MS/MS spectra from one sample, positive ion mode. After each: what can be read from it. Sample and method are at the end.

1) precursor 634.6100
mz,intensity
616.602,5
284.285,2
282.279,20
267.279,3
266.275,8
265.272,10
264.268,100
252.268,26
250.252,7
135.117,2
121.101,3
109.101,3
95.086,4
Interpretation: [M+H]+ of Cer 18:1;O2/23:1, C41H79NO3 (rule-based lipid annotation). RT 64.3 min.
Fragment ions: 250.252: C17H32N+; 252.268: C17H34N+; 264.268: C18H34N+; 282.279: C18H36NO+; 616.602: C41H78NO2+ loss of H2O

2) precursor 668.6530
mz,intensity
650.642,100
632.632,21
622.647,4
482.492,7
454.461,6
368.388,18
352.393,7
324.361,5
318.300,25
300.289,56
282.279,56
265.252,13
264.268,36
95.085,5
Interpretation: Likely formula C42H85NO4 ([M+H]+, ion C42H86NO4+). RT 65.3 min.
Fragment ions: 95.085: C7H11+; 264.268: C18H34N+; 265.252: C18H33O+; 282.279: C18H36NO+; 300.289: C18H38NO2+; 318.300: C18H40NO3+; 324.361: C22H46N+; 352.393: C24H50N+; 368.388: C24H50NO+; 454.461: C29H60NO2+; 482.492: C31H64NO2+; 622.647: C41H84NO2+ loss of CH2O2; 632.632: C42H82NO2+ loss of 2 H2O; 650.642: C42H84NO3+ loss of H2O

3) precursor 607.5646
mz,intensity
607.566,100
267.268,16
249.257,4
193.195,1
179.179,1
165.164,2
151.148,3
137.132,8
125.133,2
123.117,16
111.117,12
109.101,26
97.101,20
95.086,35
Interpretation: Ion formula C39H75O4+; adduct and structure open. RT 65.6 min.
Fragment ions: 95.086: C7H11+; 97.101: C7H13+; 109.101: C8H13+; 111.117: C8H15+; 123.117: C9H15+; 125.133: C9H17+; 137.132: C10H17+; 151.148: C11H19+; 165.164: C12H21+; 249.257: C18H33+; 267.268: C18H35O+; 607.566: C39H75O4+ (precursor)

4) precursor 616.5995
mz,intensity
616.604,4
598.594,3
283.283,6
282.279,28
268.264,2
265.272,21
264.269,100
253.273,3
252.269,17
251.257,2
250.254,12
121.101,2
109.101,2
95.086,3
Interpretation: Ion formula C41H78NO2+; adduct and structure open. RT 63.3 min.
Fragment ions: 250.254: C17H32N+; 252.269: C17H34N+; 264.269: C18H34N+; 282.279: C18H36NO+; 616.604: C41H78NO2+ (precursor)

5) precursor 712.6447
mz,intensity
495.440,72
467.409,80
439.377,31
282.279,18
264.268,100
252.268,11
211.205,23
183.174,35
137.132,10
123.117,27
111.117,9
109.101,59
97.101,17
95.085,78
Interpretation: Ion formula C43H86NO6+; adduct and structure open. RT 67.6 min.
Fragment ions: 95.085: C7H11+; 97.101: C7H13+; 109.101: C8H13+; 111.117: C8H15+; 123.117: C9H15+; 137.132: C10H17+; 183.174: C12H23O+; 211.205: C14H27O+; 252.268: C17H34N+; 264.268: C18H34N+; 282.279: C18H36NO+; 439.377: C27H51O4+; 467.409: C29H55O4+; 495.440: C31H59O4+

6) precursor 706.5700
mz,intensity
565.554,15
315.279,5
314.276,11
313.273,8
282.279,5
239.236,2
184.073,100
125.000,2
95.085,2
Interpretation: Ion formula C39H81NO7P+; adduct and structure open. Class: Glycerophospholipids. RT 61.2 min.
Fragment ions: 184.073: C5H15NO4P+; 282.279: C18H36NO+; 313.273: C19H37O3+; 565.554: C37H73O3+

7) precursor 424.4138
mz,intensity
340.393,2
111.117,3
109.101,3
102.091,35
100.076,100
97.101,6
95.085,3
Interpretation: Likely formula C27H53NO2 ([M+H]+, ion C27H54NO2+). RT 60.5 min.
Fragment ions: 97.101: C7H13+; 100.076: C5H10NO+; 102.091: C5H12NO+

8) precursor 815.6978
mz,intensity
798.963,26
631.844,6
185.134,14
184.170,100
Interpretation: Ion formula C47H96N2O6P+; adduct and structure open. RT 64.2 min.
Fragment ions: 184.170: C11H22NO+

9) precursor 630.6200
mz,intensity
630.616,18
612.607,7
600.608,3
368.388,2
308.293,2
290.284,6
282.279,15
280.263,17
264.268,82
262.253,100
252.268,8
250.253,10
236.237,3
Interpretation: Level 3: Cer 42:2;O2 | C42H81NO3 | [M+H-H2O]+. RT 64.8 min.
Fragment ions: 250.253: C17H32N+; 252.268: C17H34N+; 262.253: C18H32N+; 264.268: C18H34N+; 280.263: C18H34NO+; 282.279: C18H36NO+; 290.284: C20H36N+; 612.607: C42H78NO+ loss of H2O; 630.616: C42H80NO2+ (precursor)

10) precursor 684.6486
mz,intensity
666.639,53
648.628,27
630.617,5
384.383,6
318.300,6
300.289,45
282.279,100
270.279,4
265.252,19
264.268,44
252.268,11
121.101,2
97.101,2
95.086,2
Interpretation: Likely formula C42H85NO5 ([M+H]+, ion C42H86NO5+). RT 64.3 min.
Fragment ions: 252.268: C17H34N+; 264.268: C18H34N+; 265.252: C18H33O+; 282.279: C18H36NO+; 300.289: C18H38NO2+; 318.300: C18H40NO3+; 384.383: C24H50NO2+; 630.617: C42H80NO2+ loss of 3 H2O; 648.628: C42H82NO3+ loss of 2 H2O; 666.639: C42H84NO4+ loss of H2O

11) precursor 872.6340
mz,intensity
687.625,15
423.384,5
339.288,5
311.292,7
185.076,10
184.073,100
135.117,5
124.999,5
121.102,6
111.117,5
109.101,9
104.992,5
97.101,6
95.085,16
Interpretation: Likely formula C48H90NO10P ([M+H]+, ion C48H91NO10P+). Class: Glycerophospholipids. RT 63.5 min.
Fragment ions: 95.085: C7H11+; 97.101: C7H13+; 109.101: C8H13+; 111.117: C8H15+; 121.102: C9H13+; 124.999: C2H6O4P+; 135.117: C10H15+; 184.073: C5H15NO4P+; 339.288: C21H39O3+; 423.384: C27H51O3+; 687.625: C45H83O4+

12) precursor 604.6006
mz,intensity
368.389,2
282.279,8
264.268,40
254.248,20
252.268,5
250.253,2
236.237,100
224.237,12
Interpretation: [M+H-H2O]+ of Cer 40:1;O2, C40H79NO3 (rule-based lipid annotation). RT 64.6 min.
Fragment ions: 224.237: C15H30N+; 236.237: C16H30N+; 252.268: C17H34N+; 254.248: C16H32NO+; 264.268: C18H34N+; 282.279: C18H36NO+

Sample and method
Sample origin: Homo sapiens
MS platform: LTQ Orbitrap Velos
Sample: time: 0 h; treatment: icMERS-CoV infection; material: primary human airway epithelial cells; method: lipidomics LC-MS/MS positive mode, HSS T3 column, LTQ Orbitrap Velos
Data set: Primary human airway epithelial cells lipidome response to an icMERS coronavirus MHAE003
